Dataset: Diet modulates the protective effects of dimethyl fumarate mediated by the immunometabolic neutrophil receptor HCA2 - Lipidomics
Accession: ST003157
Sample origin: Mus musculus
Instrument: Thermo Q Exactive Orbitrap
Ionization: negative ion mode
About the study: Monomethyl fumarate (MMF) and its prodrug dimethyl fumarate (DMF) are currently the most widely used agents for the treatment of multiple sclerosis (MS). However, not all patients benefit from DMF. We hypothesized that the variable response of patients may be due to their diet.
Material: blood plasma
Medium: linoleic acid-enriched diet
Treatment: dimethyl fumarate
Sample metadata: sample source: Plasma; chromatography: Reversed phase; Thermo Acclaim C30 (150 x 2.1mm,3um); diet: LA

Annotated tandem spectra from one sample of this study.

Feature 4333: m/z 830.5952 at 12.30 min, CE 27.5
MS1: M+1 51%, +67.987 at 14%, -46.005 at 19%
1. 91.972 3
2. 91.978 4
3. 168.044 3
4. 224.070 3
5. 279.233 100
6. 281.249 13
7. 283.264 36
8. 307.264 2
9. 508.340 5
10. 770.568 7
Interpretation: phosphatidylcholine; PC 36:2; C44H84NO8P; [M+HCOO]-. Sum composition; the individual chains are not resolved.
Assigned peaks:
  279.233 C18H31O2-
  281.249 C18H33O2-
  283.264 C18H35O2-
  508.340 C25H51NO7P-
  770.568 C43H81NO8P- (loss of C2H4O2)

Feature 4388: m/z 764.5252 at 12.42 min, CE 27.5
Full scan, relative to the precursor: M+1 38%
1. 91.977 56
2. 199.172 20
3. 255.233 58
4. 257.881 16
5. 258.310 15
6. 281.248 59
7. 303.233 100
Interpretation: Ion C43H75NO8P-, likely [M-H]- of C43H76NO8P; structure open. Likely class: Glycerophospholipids.
Assigned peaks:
  199.172 C12H23O2-
  255.233 C16H31O2-
  281.248 C18H33O2-
  303.233 C20H31O2-

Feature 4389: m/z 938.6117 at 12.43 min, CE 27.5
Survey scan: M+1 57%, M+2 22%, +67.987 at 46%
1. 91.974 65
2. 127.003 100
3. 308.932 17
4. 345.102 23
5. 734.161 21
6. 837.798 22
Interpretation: The ion is C49H90NNaO12P-. This ion alone may not settle the call.

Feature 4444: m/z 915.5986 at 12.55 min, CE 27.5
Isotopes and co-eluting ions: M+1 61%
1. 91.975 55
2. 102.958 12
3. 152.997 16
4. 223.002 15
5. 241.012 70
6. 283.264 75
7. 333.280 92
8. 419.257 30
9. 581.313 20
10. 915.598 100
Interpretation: phosphatidylinositol; PI 18:0_22:3; C49H89O13P; [M-H]-.
Assigned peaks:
  102.958 C2O3P-
  152.997 C3H6O5P-
  241.012 C6H10O8P-
  283.264 C18H35O2-
  333.280 C22H37O2-
  581.313 C27H50O11P-
  915.598 C49H88O13P- precursor

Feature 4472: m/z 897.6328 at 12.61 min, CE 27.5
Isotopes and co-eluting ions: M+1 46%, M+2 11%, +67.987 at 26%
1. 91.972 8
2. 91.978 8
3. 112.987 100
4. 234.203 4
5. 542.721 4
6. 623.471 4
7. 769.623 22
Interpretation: The ion is C47H91N2NaO10P-. This ion alone may not settle the call.
